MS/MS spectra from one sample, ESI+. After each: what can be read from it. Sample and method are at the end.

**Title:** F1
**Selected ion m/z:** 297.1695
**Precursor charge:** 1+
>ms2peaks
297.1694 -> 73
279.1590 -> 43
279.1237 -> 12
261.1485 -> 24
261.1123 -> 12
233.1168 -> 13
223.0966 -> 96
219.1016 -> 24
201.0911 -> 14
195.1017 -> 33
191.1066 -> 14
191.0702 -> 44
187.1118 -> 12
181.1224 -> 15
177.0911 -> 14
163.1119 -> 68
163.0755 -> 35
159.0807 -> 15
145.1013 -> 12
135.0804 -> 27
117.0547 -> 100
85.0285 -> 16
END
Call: The ion is C16H25O5+. (p = 0.99). Elutes at 4.7 min.
Peak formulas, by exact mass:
  297.1694 C16H25O5+ precursor
  279.1590 C16H23O4+ (loss of H2O)
  261.1485 C16H21O3+ (loss of 2 H2O)
  233.1168 C14H17O3+ (loss of C2H8O2)
  223.0966 C12H15O4+ (loss of C4H10O)
  219.1016 C13H15O3+ (loss of C3H10O2)
  201.0911 C13H13O2+ (loss of C3H12O3)
  195.1017 C11H15O3+ (loss of C5H10O2)
  191.1066 C12H15O2+ (loss of C4H10O3)
  187.1118 C13H15O+ (loss of C3H10O4)
  181.1224 C11H17O2+ (loss of C5H8O3)
  177.0911 C11H13O2+ (loss of C5H12O3)
  163.1119 C11H15O+ (loss of C5H10O4)
  163.0755 C10H11O2+ (loss of C6H14O3)
  159.0807 C11H11O+ (loss of C5H14O4)
  135.0804 C9H11O+ (loss of C7H14O4)
  117.0547 C5H9O3+ (loss of C11H16O2)
  85.0285 C4H5O2+

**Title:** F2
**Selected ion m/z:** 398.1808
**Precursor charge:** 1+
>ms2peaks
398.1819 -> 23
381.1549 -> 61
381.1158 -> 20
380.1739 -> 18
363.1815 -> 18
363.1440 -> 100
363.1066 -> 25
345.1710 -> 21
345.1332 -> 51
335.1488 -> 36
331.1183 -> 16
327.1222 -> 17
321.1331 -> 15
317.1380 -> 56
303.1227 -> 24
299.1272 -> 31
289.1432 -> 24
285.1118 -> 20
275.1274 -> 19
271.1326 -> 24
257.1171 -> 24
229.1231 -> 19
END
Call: The ion is C19H28NO8+. (p = 1.00). Elutes at 4.8 min.
Peak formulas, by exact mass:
  398.1819 C19H28NO8+ precursor
  381.1549 C19H25O8+ (loss of NH3)
  363.1440 C19H23O7+ (loss of H2O + NH3)
  345.1332 C19H21O6+ (loss of 2 H2O + NH3)
  335.1488 C18H23O6+ (loss of CH5NO2)
  331.1183 C18H19O6+ (loss of CH9NO2)
  327.1222 C19H19O5+ (loss of H9NO3)
  321.1331 C17H21O6+ (loss of C2H7NO2)
  317.1380 C18H21O5+ (loss of CH7NO3)
  303.1227 C17H19O5+ (loss of C2H9NO3)
  299.1272 C18H19O4+ (loss of CH9NO4)
  289.1432 C17H21O4+ (loss of C2H7NO4)
  285.1118 C17H17O4+ (loss of C2H11NO4)
  275.1274 C16H19O4+ (loss of C3H9NO4)
  271.1326 C17H19O3+ (loss of C2H9NO5)
  257.1171 C16H17O3+ (loss of C3H11NO5)
  229.1231 C15H17O2+ (loss of C4H11NO6)

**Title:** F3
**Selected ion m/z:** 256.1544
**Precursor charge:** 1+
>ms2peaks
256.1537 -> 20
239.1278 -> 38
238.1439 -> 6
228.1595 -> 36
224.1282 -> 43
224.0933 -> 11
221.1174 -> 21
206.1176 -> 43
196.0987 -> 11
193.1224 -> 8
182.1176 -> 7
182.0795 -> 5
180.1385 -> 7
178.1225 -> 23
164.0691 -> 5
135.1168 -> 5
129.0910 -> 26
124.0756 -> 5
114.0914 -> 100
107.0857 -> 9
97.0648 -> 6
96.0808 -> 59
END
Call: The ion is C13H22NO4+. (p = 0.99). Elutes at 5.0 min.
Peak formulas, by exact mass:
  256.1537 C13H22NO4+ precursor
  239.1278 C13H19O4+ (loss of NH3)
  238.1439 C13H20NO3+ (loss of H2O)
  228.1595 C12H22NO3+ (loss of CO)
  224.1282 C12H18NO3+ (loss of CH4O)
  221.1174 C13H17O3+ (loss of H2O + NH3)
  206.1176 C12H16NO2+ (loss of CH6O2)
  193.1224 C12H17O2+ (loss of CH5NO2)
  182.1176 C10H16NO2+ (loss of C3H6O2)
  180.1385 C11H18NO+ (loss of C2H4O3)
  178.1225 C11H16NO+ (loss of C2H6O3)
  135.1168 C10H15+ (loss of C3H7NO4)
  129.0910 C7H13O2+ (loss of C6H9NO2)
  124.0756 C7H10NO+ (loss of C6H12O3)
  114.0914 C6H12NO+ (loss of C7H10O3)
  107.0857 C8H11+ (loss of C5H11NO4)
  97.0648 C6H9O+ (loss of C7H13NO3)
  96.0808 C6H10N+ (loss of C7H12O4)

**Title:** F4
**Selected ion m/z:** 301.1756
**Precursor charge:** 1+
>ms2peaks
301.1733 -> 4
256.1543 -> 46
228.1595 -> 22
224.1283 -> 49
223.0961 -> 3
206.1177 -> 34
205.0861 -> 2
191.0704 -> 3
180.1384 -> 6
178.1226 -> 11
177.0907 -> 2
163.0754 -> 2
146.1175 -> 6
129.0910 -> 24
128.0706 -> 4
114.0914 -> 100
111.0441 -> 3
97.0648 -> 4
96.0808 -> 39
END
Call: The ion is C14H25N2O5+. (p = 0.96). Elutes at 5.0 min.
Peak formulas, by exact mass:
  301.1733 C14H25N2O5+ precursor
  256.1543 C13H22NO4+ (loss of CH3NO)
  228.1595 C12H22NO3+ (loss of C2H3NO2)
  224.1283 C12H18NO3+ (loss of C2H7NO2)
  206.1177 C12H16NO2+ (loss of C2H9NO3)
  180.1384 C11H18NO+ (loss of C3H7NO4)
  178.1226 C11H16NO+ (loss of C3H9NO4)
  146.1175 C7H16NO2+ (loss of C7H9NO3)
  129.0910 C7H13O2+ (loss of C7H12N2O3)
  128.0706 C6H10NO2+ (loss of C8H15NO3)
  114.0914 C6H12NO+ (loss of C8H13NO4)
  96.0808 C6H10N+

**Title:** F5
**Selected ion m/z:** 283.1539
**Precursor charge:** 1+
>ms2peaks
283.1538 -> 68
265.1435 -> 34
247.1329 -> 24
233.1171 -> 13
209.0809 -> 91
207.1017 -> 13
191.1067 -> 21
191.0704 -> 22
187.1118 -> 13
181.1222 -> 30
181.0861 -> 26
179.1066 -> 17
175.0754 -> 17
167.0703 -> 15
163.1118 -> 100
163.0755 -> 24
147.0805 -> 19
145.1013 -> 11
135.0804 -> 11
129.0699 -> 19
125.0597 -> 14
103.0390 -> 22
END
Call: The ion is C15H23O5+. (p = 1.00). Elutes at 5.0 min.
Peak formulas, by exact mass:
  283.1538 C15H23O5+ precursor
  265.1435 C15H21O4+ (loss of H2O)
  247.1329 C15H19O3+ (loss of 2 H2O)
  233.1171 C14H17O3+ (loss of CH6O2)
  209.0809 C11H13O4+ (loss of C4H10O)
  207.1017 C12H15O3+ (loss of C3H8O2)
  191.1067 C12H15O2+ (loss of C3H8O3)
  187.1118 C13H15O+ (loss of C2H8O4)
  181.1222 C11H17O2+ (loss of C4H6O3)
  181.0861 C10H13O3+ (loss of C5H10O2)
  179.1066 C11H15O2+ (loss of C4H8O3)
  167.0703 C9H11O3+ (loss of C6H12O2)
  163.1118 C11H15O+ (loss of C4H8O4)
  163.0755 C10H11O2+ (loss of C5H12O3)
  147.0805 C10H11O+ (loss of C5H12O4)
  135.0804 C9H11O+ (loss of C6H12O4)
  129.0699 C10H9+ (loss of C5H14O5)
  125.0597 C7H9O2+ (loss of C8H14O3)
  103.0390 C4H7O3+ (loss of C11H16O2)

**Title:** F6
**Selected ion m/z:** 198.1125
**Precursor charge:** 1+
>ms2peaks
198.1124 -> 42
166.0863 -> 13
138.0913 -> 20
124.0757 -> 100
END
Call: The ion is C10H16NO3+. (p = 1.00). Elutes at 5.0 min.
Peak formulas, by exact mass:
  198.1124 C10H16NO3+ precursor
  166.0863 C9H12NO2+ (loss of CH4O)
  138.0913 C8H12NO+ (loss of C2H4O2)
  124.0757 C7H10NO+ (loss of C3H6O2)

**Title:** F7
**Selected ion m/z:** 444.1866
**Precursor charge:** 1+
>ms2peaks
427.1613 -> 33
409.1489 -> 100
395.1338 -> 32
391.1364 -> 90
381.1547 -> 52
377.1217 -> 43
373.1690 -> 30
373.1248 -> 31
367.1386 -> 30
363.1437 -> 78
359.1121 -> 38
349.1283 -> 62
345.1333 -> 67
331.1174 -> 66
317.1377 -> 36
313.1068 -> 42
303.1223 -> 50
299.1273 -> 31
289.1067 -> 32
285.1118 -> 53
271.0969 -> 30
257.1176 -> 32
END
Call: Likely formula C20H26O10 ([M+NH4]+, ion C20H30NO10+). (p = 0.98). Elutes at 4.9 min.
Peak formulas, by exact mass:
  427.1613 C20H27O10+ (loss of NH3)
  409.1489 C20H25O9+ (loss of H2O + NH3)
  395.1338 C19H23O9+ (loss of CH7NO)
  381.1547 C19H25O8+ (loss of CH5NO2)
  367.1386 C18H23O8+ (loss of C2H7NO2)
  363.1437 C19H23O7+ (loss of CH7NO3)
  359.1121 C19H19O7+ (loss of CH11NO3)
  349.1283 C18H21O7+ (loss of C2H9NO3)
  345.1333 C19H21O6+ (loss of CH9NO4)
  331.1174 C18H19O6+ (loss of C2H11NO4)
  317.1377 C18H21O5+ (loss of C2H9NO5)
  313.1068 C18H17O5+ (loss of C2H13NO5)
  303.1223 C17H19O5+ (loss of C3H11NO5)
  299.1273 C18H19O4+ (loss of C2H11NO6)
  285.1118 C17H17O4+ (loss of C3H13NO6)

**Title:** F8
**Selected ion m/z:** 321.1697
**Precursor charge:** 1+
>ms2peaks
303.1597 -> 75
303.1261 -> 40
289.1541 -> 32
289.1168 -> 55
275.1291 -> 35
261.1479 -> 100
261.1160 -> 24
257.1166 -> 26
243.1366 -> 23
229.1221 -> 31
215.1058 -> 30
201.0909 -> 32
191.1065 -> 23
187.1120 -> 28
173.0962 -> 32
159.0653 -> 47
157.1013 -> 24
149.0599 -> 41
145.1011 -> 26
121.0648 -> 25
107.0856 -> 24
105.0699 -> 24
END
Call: The ion is C18H25O5+. (p = 1.00). Elutes at 5.0 min.
Peak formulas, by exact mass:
  303.1597 C18H23O4+ (loss of H2O)
  261.1479 C16H21O3+ (loss of C2H4O2)
  257.1166 C16H17O3+ (loss of C2H8O2)
  229.1221 C15H17O2+ (loss of C3H8O3)
  215.1058 C14H15O2+ (loss of C4H10O3)
  201.0909 C13H13O2+ (loss of C5H12O3)
  191.1065 C12H15O2+ (loss of C6H10O3)
  187.1120 C13H15O+ (loss of C5H10O4)
  173.0962 C12H13O+ (loss of C6H12O4)
  159.0653 C7H11O4+ (loss of C11H14O)
  157.1013 C12H13+ (loss of C6H12O5)
  149.0599 C9H9O2+ (loss of C9H16O3)
  121.0648 C8H9O+
  107.0856 C8H11+
  105.0699 C8H9+

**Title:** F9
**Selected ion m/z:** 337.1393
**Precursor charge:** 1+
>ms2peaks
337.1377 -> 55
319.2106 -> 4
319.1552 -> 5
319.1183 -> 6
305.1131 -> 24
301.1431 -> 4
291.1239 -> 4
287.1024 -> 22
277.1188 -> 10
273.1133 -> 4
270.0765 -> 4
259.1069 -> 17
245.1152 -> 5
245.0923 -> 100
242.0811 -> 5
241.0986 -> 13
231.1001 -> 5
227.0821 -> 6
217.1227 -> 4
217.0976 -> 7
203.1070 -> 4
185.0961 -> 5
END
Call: The ion is C16H21N2O6+. (p = 0.94). Elutes at 4.9 min.
Peak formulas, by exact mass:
  337.1377 C16H21N2O6+ precursor
  305.1131 C15H17N2O5+ (loss of CH4O)
  287.1024 C15H15N2O4+ (loss of CH6O2)
  277.1188 C14H17N2O4+ (loss of C2H4O2)
  270.0765 C15H12NO4+ (loss of CH9NO2)
  259.1069 C14H15N2O3+ (loss of C2H6O3)
  245.0923 C13H13N2O3+ (loss of C3H8O3)
  242.0811 C14H12NO3+ (loss of C2H9NO3)
  227.0821 C13H11N2O2+ (loss of C3H10O4)
  217.1227 C14H17O2+ (loss of C2H4N2O4)
  217.0976 C12H13N2O2+ (loss of C4H8O4)
  185.0961 C13H13O+ (loss of C3H8N2O5)

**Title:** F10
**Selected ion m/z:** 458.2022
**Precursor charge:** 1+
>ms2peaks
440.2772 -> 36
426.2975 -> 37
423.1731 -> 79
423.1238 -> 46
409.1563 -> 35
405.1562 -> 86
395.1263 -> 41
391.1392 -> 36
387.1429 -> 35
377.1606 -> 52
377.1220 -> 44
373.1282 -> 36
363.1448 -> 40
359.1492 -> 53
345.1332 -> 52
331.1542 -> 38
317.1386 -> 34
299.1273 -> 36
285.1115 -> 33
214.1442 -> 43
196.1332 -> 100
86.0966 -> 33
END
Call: The ion is C21H32NO10+. (p = 0.99). Elutes at 5.0 min.
Peak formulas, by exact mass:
  391.1392 C20H23O8+ (loss of CH9NO2)
  387.1429 C21H23O7+ (loss of H9NO3)
  377.1606 C20H25O7+ (loss of CH7NO3)
  377.1220 C19H21O8+ (loss of C2H11NO2)
  373.1282 C20H21O7+ (loss of CH11NO3)
  363.1448 C19H23O7+ (loss of C2H9NO3)
  359.1492 C20H23O6+ (loss of CH9NO4)
  345.1332 C19H21O6+ (loss of C2H11NO4)
  331.1542 C19H23O5+ (loss of C2H9NO5)
  317.1386 C18H21O5+ (loss of C3H11NO5)
  299.1273 C18H19O4+ (loss of C3H13NO6)
  214.1442 C11H20NO3+
  196.1332 C11H18NO2+

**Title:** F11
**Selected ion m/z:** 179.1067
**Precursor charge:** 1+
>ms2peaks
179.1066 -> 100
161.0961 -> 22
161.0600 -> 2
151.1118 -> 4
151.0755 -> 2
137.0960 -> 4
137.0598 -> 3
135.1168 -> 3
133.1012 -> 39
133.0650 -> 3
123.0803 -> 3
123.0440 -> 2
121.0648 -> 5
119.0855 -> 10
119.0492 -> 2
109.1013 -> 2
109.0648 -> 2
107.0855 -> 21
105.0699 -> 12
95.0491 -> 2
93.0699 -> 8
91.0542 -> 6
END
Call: The ion is C11H15O2+. (p = 1.00). Elutes at 4.9 min.
Peak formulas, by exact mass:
  179.1066 C11H15O2+ precursor
  161.0961 C11H13O+ (loss of H2O)
  151.1118 C10H15O+ (loss of CO)
  151.0755 C9H11O2+ (loss of C2H4)
  137.0960 C9H13O+ (loss of C2H2O)
  137.0598 C8H9O2+ (loss of C3H6)
  135.1168 C10H15+ (loss of CO2)
  133.1012 C10H13+ (loss of CH2O2)
  133.0650 C9H9O+ (loss of C2H6O)
  123.0803 C8H11O+ (loss of C3H4O)
  123.0440 C7H7O2+ (loss of C4H8)
  121.0648 C8H9O+ (loss of C3H6O)
  119.0855 C9H11+ (loss of C2H4O2)
  119.0492 C8H7O+ (loss of C3H8O)
  109.1013 C8H13+ (loss of C3H2O2)
  109.0648 C7H9O+ (loss of C4H6O)
  107.0855 C8H11+ (loss of C3H4O2)
  105.0699 C8H9+ (loss of C3H6O2)
  95.0491 C6H7O+ (loss of C5H8O)
  93.0699 C7H9+ (loss of C4H6O2)
  91.0542 C7H7+ (loss of C4H8O2)

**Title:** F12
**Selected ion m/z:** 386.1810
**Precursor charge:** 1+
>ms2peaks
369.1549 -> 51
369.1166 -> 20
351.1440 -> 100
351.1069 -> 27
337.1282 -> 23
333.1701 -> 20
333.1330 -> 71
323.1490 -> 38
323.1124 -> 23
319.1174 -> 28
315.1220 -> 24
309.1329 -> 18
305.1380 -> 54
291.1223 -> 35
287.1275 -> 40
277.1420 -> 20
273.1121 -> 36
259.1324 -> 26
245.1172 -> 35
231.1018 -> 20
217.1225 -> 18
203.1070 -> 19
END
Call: Likely formula C18H24O8 ([M+NH4]+, ion C18H28NO8+). (p = 0.99). Elutes at 5.0 min.
Peak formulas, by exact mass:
  369.1549 C18H25O8+ (loss of NH3)
  351.1440 C18H23O7+ (loss of H2O + NH3)
  337.1282 C17H21O7+ (loss of CH7NO)
  333.1330 C18H21O6+ (loss of 2 H2O + NH3)
  323.1490 C17H23O6+ (loss of CH5NO2)
  323.1124 C16H19O7+ (loss of C2H9NO)
  319.1174 C17H19O6+ (loss of CH9NO2)
  315.1220 C18H19O5+ (loss of H9NO3)
  309.1329 C16H21O6+ (loss of C2H7NO2)
  305.1380 C17H21O5+ (loss of CH7NO3)
  291.1223 C16H19O5+ (loss of C2H9NO3)
  287.1275 C17H19O4+ (loss of CH9NO4)
  273.1121 C16H17O4+ (loss of C2H11NO4)
  259.1324 C16H19O3+ (loss of C2H9NO5)
  245.1172 C15H17O3+ (loss of C3H11NO5)
  217.1225 C14H17O2+ (loss of C4H11NO6)
  203.1070 C13H15O2+ (loss of C5H13NO6)

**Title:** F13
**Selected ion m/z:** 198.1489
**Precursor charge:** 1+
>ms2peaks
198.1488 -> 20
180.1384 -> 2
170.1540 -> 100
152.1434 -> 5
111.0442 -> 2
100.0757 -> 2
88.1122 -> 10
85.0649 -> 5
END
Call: The ion is C11H20NO2+. (p = 1.00). Elutes at 4.8 min.
Peak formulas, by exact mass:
  198.1488 C11H20NO2+ precursor
  170.1540 C10H20NO+ (loss of CO)
  152.1434 C10H18N+ (loss of CH2O2)
  88.1122 C5H14N+ (loss of C6H6O2)
  85.0649 C5H9O+ (loss of C6H11NO)

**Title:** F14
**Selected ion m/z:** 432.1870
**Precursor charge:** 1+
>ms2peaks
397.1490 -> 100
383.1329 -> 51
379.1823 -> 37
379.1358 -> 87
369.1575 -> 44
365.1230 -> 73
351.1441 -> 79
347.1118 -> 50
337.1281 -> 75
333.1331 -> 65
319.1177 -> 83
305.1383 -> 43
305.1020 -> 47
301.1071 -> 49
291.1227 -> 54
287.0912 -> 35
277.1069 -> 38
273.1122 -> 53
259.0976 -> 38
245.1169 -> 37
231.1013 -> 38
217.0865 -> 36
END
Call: Likely formula C19H26O10 ([M+NH4]+, ion C19H30NO10+). (p = 0.92). Elutes at 5.1 min.
Peak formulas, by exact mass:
  397.1490 C19H25O9+ (loss of H2O + NH3)
  383.1329 C18H23O9+ (loss of CH7NO)
  365.1230 C18H21O8+ (loss of CH9NO2)
  351.1441 C18H23O7+ (loss of CH7NO3)
  347.1118 C18H19O7+ (loss of CH11NO3)
  337.1281 C17H21O7+ (loss of C2H9NO3)
  333.1331 C18H21O6+ (loss of CH9NO4)
  319.1177 C17H19O6+ (loss of C2H11NO4)
  305.1383 C17H21O5+ (loss of C2H9NO5)
  305.1020 C16H17O6+ (loss of C3H13NO4)
  301.1071 C17H17O5+ (loss of C2H13NO5)
  291.1227 C16H19O5+ (loss of C3H11NO5)
  287.0912 C16H15O5+ (loss of C3H15NO5)
  273.1122 C16H17O4+ (loss of C3H13NO6)
  231.1013 C14H15O3+
  217.0865 C13H13O3+

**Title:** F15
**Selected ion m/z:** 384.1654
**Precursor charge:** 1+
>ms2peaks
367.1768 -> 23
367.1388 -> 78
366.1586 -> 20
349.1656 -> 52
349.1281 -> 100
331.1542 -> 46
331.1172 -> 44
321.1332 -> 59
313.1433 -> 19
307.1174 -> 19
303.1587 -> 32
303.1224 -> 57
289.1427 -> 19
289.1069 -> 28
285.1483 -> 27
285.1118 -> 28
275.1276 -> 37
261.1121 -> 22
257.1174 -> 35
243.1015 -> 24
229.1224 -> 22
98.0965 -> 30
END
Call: The ion is C18H26NO8+. (p = 1.00). Elutes at 4.8 min.
Peak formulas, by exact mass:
  367.1388 C18H23O8+ (loss of NH3)
  349.1281 C18H21O7+ (loss of H2O + NH3)
  331.1172 C18H19O6+ (loss of 2 H2O + NH3)
  321.1332 C17H21O6+ (loss of CH5NO2)
  307.1174 C16H19O6+ (loss of C2H7NO2)
  303.1224 C17H19O5+ (loss of CH7NO3)
  289.1427 C17H21O4+ (loss of CH5NO4)
  289.1069 C16H17O5+ (loss of C2H9NO3)
  285.1118 C17H17O4+ (loss of CH9NO4)
  275.1276 C16H19O4+ (loss of C2H7NO4)
  261.1121 C15H17O4+ (loss of C3H9NO4)
  257.1174 C16H17O3+ (loss of C2H9NO5)
  243.1015 C15H15O3+ (loss of C3H11NO5)
  229.1224 C15H17O2+ (loss of C3H9NO6)

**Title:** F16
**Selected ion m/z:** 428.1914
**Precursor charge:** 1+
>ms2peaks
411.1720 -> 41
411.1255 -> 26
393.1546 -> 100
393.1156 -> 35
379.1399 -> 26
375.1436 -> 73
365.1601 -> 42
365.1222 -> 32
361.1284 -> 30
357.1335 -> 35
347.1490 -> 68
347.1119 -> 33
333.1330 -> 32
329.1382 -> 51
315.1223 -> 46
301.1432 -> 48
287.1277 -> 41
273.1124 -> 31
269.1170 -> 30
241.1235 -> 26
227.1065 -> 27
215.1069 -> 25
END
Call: Likely formula C20H26O9 ([M+NH4]+, ion C20H30NO9+). (p = 0.96). Elutes at 5.0 min.
Peak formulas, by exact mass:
  393.1546 C20H25O8+ (loss of H2O + NH3)
  379.1399 C19H23O8+ (loss of CH7NO)
  375.1436 C20H23O7+ (loss of 2 H2O + NH3)
  365.1601 C19H25O7+ (loss of CH5NO2)
  365.1222 C18H21O8+ (loss of C2H9NO)
  361.1284 C19H21O7+ (loss of CH9NO2)
  357.1335 C20H21O6+ (loss of H9NO3)
  347.1490 C19H23O6+ (loss of CH7NO3)
  347.1119 C18H19O7+ (loss of C2H11NO2)
  333.1330 C18H21O6+ (loss of C2H9NO3)
  329.1382 C19H21O5+ (loss of CH9NO4)
  315.1223 C18H19O5+ (loss of C2H11NO4)
  301.1432 C18H21O4+ (loss of C2H9NO5)
  287.1277 C17H19O4+ (loss of C3H11NO5)
  269.1170 C17H17O3+ (loss of C3H13NO6)
  227.1065 C15H15O2+
  215.1069 C14H15O2+

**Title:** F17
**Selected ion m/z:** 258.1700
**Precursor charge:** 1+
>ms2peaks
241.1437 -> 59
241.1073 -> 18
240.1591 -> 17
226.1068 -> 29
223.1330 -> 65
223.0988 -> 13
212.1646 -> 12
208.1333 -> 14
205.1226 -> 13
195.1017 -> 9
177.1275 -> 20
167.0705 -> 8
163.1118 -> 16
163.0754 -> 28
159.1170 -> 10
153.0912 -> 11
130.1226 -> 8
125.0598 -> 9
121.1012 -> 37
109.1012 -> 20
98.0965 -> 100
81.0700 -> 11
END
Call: The ion is C13H24NO4+. (p = 1.00). Elutes at 5.1 min.
Peak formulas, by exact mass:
  241.1437 C13H21O4+ (loss of NH3)
  240.1591 C13H22NO3+ (loss of H2O)
  223.1330 C13H19O3+ (loss of H2O + NH3)
  212.1646 C12H22NO2+ (loss of CH2O2)
  208.1333 C12H18NO2+ (loss of CH6O2)
  205.1226 C13H17O2+ (loss of 2 H2O + NH3)
  195.1017 C11H15O3+ (loss of C2H9NO)
  177.1275 C12H17O+ (loss of CH7NO3)
  163.1118 C11H15O+ (loss of C2H9NO3)
  163.0754 C10H11O2+ (loss of C3H13NO2)
  159.1170 C12H15+ (loss of CH9NO4)
  153.0912 C9H13O2+ (loss of C4H11NO2)
  125.0598 C7H9O2+ (loss of C6H15NO2)
  121.1012 C9H13+ (loss of C4H11NO4)
  109.1012 C8H13+ (loss of C5H11NO4)
  81.0700 C6H9+ (loss of C7H15NO4)

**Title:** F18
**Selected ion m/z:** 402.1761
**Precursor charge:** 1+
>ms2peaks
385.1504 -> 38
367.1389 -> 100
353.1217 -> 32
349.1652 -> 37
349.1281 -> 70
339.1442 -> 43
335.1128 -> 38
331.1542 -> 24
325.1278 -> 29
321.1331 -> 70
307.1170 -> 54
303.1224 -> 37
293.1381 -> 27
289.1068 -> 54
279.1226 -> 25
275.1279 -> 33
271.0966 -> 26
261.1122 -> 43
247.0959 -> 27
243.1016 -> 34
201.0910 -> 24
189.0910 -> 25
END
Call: Likely formula C18H24O9 ([M+NH4]+, ion C18H28NO9+). (p = 0.97). Elutes at 4.9 min.
Peak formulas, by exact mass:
  385.1504 C18H25O9+ (loss of NH3)
  367.1389 C18H23O8+ (loss of H2O + NH3)
  349.1281 C18H21O7+ (loss of 2 H2O + NH3)
  339.1442 C17H23O7+ (loss of CH5NO2)
  335.1128 C17H19O7+ (loss of CH9NO2)
  325.1278 C16H21O7+ (loss of C2H7NO2)
  321.1331 C17H21O6+ (loss of CH7NO3)
  307.1170 C16H19O6+ (loss of C2H9NO3)
  303.1224 C17H19O5+ (loss of CH9NO4)
  293.1381 C16H21O5+ (loss of C2H7NO4)
  289.1068 C16H17O5+ (loss of C2H11NO4)
  279.1226 C15H19O5+ (loss of C3H9NO4)
  275.1279 C16H19O4+ (loss of C2H9NO5)
  271.0966 C16H15O4+ (loss of C2H13NO5)
  261.1122 C15H17O4+ (loss of C3H11NO5)
  243.1016 C15H15O3+ (loss of C3H13NO6)
  201.0910 C13H13O2+
  189.0910 C12H13O2+

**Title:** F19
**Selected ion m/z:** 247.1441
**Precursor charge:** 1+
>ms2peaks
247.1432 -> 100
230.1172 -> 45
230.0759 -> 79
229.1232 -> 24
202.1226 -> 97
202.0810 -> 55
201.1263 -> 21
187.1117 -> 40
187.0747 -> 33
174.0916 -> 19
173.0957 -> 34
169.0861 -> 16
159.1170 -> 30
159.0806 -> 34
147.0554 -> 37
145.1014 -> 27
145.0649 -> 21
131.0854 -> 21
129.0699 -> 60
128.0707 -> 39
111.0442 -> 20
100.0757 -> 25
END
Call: The ion is C14H19N2O2+. (p = 0.99). Elutes at 5.0 min.
Peak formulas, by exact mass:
  247.1432 C14H19N2O2+ precursor
  230.1172 C14H16NO2+ (loss of NH3)
  202.1226 C13H16NO+ (loss of CH3NO)
  187.1117 C13H15O+ (loss of CH4N2O)
  187.0747 C12H11O2+ (loss of C2H8N2)
  174.0916 C11H12NO+ (loss of C3H7NO)
  173.0957 C12H13O+ (loss of C2H6N2O)
  159.1170 C12H15+ (loss of C2H4N2O2)
  159.0806 C11H11O+ (loss of C3H8N2O)
  147.0554 C8H7N2O+ (loss of C6H12O)
  145.0649 C10H9O+ (loss of C4H10N2O)
  131.0854 C10H11+ (loss of C4H8N2O2)
  129.0699 C10H9+ (loss of C4H10N2O2)
  128.0707 C6H10NO2+ (loss of C8H9N)
  111.0442 C6H7O2+ (loss of C8H12N2)
  100.0757 C5H10NO+ (loss of C9H9NO)

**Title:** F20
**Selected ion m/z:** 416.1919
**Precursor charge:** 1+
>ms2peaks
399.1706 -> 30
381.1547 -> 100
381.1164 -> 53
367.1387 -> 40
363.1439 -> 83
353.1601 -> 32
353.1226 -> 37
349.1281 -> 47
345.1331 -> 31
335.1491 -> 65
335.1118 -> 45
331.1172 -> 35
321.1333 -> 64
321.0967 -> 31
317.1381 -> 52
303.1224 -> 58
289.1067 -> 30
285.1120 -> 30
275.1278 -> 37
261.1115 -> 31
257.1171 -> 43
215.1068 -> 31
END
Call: Likely formula C19H26O9 ([M+NH4]+, ion C19H30NO9+). (p = 0.96). Elutes at 5.1 min.
Peak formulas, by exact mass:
  381.1547 C19H25O8+ (loss of H2O + NH3)
  367.1387 C18H23O8+ (loss of CH7NO)
  363.1439 C19H23O7+ (loss of 2 H2O + NH3)
  353.1601 C18H25O7+ (loss of CH5NO2)
  353.1226 C17H21O8+ (loss of C2H9NO)
  349.1281 C18H21O7+ (loss of CH9NO2)
  345.1331 C19H21O6+ (loss of H9NO3)
  335.1491 C18H23O6+ (loss of CH7NO3)
  335.1118 C17H19O7+ (loss of C2H11NO2)
  331.1172 C18H19O6+ (loss of CH11NO3)
  321.1333 C17H21O6+ (loss of C2H9NO3)
  321.0967 C16H17O7+ (loss of C3H13NO2)
  317.1381 C18H21O5+ (loss of CH9NO4)
  303.1224 C17H19O5+ (loss of C2H11NO4)
  289.1067 C16H17O5+ (loss of C3H13NO4)
  285.1120 C17H17O4+ (loss of C2H13NO5)
  275.1278 C16H19O4+ (loss of C3H11NO5)
  257.1171 C16H17O3+ (loss of C3H13NO6)
  215.1068 C14H15O2+

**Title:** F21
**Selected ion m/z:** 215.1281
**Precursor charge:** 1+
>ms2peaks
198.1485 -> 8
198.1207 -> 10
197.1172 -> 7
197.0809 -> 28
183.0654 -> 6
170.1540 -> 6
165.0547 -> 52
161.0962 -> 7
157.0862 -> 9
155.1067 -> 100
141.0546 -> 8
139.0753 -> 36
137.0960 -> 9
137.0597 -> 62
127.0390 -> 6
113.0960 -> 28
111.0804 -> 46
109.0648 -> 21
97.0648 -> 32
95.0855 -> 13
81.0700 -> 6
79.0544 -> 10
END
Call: Likely formula C11H18O4 ([M+H]+, ion C11H19O4+). (p = 0.92). Elutes at 4.9 min.
Peak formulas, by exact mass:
  197.1172 C11H17O3+ (loss of H2O)
  161.0962 C11H13O+ (loss of 3 H2O)
  157.0862 C8H13O3+ (loss of C3H6O)
  155.1067 C9H15O2+ (loss of C2H4O2)
  141.0546 C7H9O3+ (loss of C4H10O)
  139.0753 C8H11O2+ (loss of C3H8O2)
  137.0960 C9H13O+ (loss of C2H6O3)
  137.0597 C8H9O2+ (loss of C3H10O2)
  127.0390 C6H7O3+ (loss of C5H12O)
  113.0960 C7H13O+ (loss of C4H6O3)
  111.0804 C7H11O+ (loss of C4H8O3)
  109.0648 C7H9O+ (loss of C4H10O3)
  97.0648 C6H9O+ (loss of C5H10O3)
  95.0855 C7H11+ (loss of C4H8O4)
  81.0700 C6H9+ (loss of C5H10O4)
  79.0544 C6H7+ (loss of C5H12O4)

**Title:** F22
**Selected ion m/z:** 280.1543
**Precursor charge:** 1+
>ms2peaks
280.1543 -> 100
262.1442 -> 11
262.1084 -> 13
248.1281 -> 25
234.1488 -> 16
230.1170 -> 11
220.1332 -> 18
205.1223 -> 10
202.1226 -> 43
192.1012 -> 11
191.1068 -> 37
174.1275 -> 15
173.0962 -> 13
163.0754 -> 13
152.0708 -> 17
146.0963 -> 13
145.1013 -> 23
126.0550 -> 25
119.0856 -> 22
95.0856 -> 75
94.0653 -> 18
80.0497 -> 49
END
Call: The ion is C15H22NO4+. (p = 1.00). Elutes at 4.8 min.
Peak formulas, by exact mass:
  280.1543 C15H22NO4+ precursor
  262.1442 C15H20NO3+ (loss of H2O)
  248.1281 C14H18NO3+ (loss of CH4O)
  234.1488 C14H20NO2+ (loss of CH2O2)
  230.1170 C14H16NO2+ (loss of CH6O2)
  220.1332 C13H18NO2+ (loss of C2H4O2)
  205.1223 C13H17O2+ (loss of C2H5NO2)
  202.1226 C13H16NO+ (loss of C2H6O3)
  192.1012 C11H14NO2+ (loss of C4H8O2)
  191.1068 C12H15O2+ (loss of C3H7NO2)
  174.1275 C12H16N+ (loss of C3H6O4)
  173.0962 C12H13O+ (loss of C3H9NO3)
  163.0754 C10H11O2+ (loss of C5H11NO2)
  152.0708 C8H10NO2+ (loss of C7H12O2)
  146.0963 C10H12N+ (loss of C5H10O4)
  126.0550 C6H8NO2+ (loss of C9H14O2)
  119.0856 C9H11+ (loss of C6H11NO4)
  95.0856 C7H11+ (loss of C8H11NO4)
  94.0653 C6H8N+ (loss of C9H14O4)
  80.0497 C5H6N+

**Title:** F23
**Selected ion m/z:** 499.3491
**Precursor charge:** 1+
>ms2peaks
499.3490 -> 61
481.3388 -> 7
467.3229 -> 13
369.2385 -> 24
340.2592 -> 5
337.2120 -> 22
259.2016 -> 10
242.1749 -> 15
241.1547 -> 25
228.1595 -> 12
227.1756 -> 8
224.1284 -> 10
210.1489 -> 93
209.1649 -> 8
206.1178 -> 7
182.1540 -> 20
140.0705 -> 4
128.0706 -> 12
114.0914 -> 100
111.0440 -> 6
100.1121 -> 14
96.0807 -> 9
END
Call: Likely formula C25H46N4O6 ([M+H]+, ion C25H47N4O6+). (p = 1.00). Elutes at 5.1 min.
Peak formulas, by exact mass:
  499.3490 C25H47N4O6+ precursor
  481.3388 C25H45N4O5+ (loss of H2O)
  467.3229 C24H43N4O5+ (loss of CH4O)
  369.2385 C19H33N2O5+ (loss of C6H14N2O)
  340.2592 C18H34N3O3+ (loss of C7H13NO3)
  337.2120 C18H29N2O4+ (loss of C7H18N2O2)
  259.2016 C13H27N2O3+
  242.1749 C13H24NO3+
  241.1547 C12H21N2O3+
  228.1595 C12H22NO3+
  227.1756 C12H23N2O2+
  224.1284 C12H18NO3+
  210.1489 C12H20NO2+
  209.1649 C12H21N2O+
  206.1178 C12H16NO2+
  182.1540 C11H20NO+
  140.0705 C7H10NO2+
  128.0706 C6H10NO2+
  114.0914 C6H12NO+
  111.0440 C6H7O2+
  100.1121 C6H14N+
  96.0807 C6H10N+

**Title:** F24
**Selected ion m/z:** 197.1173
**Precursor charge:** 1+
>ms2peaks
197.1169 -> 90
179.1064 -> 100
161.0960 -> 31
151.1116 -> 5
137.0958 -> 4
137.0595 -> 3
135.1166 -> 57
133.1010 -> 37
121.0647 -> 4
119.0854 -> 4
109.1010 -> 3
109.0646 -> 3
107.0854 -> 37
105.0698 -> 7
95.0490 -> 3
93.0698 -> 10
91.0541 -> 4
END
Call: Putatively Loliolide (C11H16O3, [M+H]+): C1C(O)CC2(C)OC(=O)C=C2C1(C)C. Elutes at 4.9 min.
Peak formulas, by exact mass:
  197.1169 C11H17O3+ precursor
  179.1064 C11H15O2+ (loss of H2O)
  161.0960 C11H13O+ (loss of 2 H2O)
  151.1116 C10H15O+ (loss of CH2O2)
  137.0958 C9H13O+ (loss of C2H4O2)
  137.0595 C8H9O2+ (loss of C3H8O)
  135.1166 C10H15+ (loss of CH2O3)
  133.1010 C10H13+ (loss of CH2O2 + H2O)
  121.0647 C8H9O+ (loss of C3H8O2)
  119.0854 C9H11+ (loss of C2H6O3)
  109.1010 C8H13+ (loss of C3H4O3)
  109.0646 C7H9O+ (loss of C4H8O2)
  107.0854 C8H11+ (loss of C3H6O3)
  105.0698 C8H9+ (loss of C3H8O3)
  95.0490 C6H7O+ (loss of C5H10O2)
  93.0698 C7H9+ (loss of C4H8O3)
  91.0541 C7H7+ (loss of C4H10O3)

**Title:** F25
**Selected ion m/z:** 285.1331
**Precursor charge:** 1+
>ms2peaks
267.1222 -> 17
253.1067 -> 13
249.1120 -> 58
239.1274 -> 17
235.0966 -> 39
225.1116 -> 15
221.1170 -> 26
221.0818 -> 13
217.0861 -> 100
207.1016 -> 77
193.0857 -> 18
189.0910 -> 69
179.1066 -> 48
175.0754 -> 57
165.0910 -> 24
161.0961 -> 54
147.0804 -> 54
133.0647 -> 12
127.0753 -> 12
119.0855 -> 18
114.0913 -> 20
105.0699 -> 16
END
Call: Likely formula C14H20O6 ([M+H]+, ion C14H21O6+). (p = 0.97). Elutes at 4.9 min.
Peak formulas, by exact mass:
  267.1222 C14H19O5+ (loss of H2O)
  253.1067 C13H17O5+ (loss of CH4O)
  249.1120 C14H17O4+ (loss of 2 H2O)
  239.1274 C13H19O4+ (loss of CH2O2)
  235.0966 C13H15O4+ (loss of CH6O2)
  225.1116 C12H17O4+ (loss of C2H4O2)
  221.1170 C13H17O3+ (loss of CH2O2 + H2O)
  221.0818 C12H13O4+ (loss of C2H8O2)
  217.0861 C13H13O3+ (loss of CH8O3)
  207.1016 C12H15O3+ (loss of C2H6O3)
  193.0857 C11H13O3+ (loss of C3H8O3)
  189.0910 C12H13O2+ (loss of C2H8O4)
  179.1066 C11H15O2+ (loss of C3H6O4)
  175.0754 C11H11O2+ (loss of C3H10O4)
  165.0910 C10H13O2+ (loss of C4H8O4)
  161.0961 C11H13O+ (loss of C3H8O5)
  147.0804 C10H11O+ (loss of C4H10O5)
  133.0647 C9H9O+ (loss of C5H12O5)
  127.0753 C7H11O2+ (loss of C7H10O4)
  119.0855 C9H11+ (loss of C5H10O6)
  105.0699 C8H9+ (loss of C6H12O6)

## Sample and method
Source given for the study: environmental samples
Mass spectrometer: Q Exactive
Sample: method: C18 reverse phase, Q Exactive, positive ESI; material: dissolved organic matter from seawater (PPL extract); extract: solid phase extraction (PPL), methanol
Data set: Lab ETNP 2017 and 2018
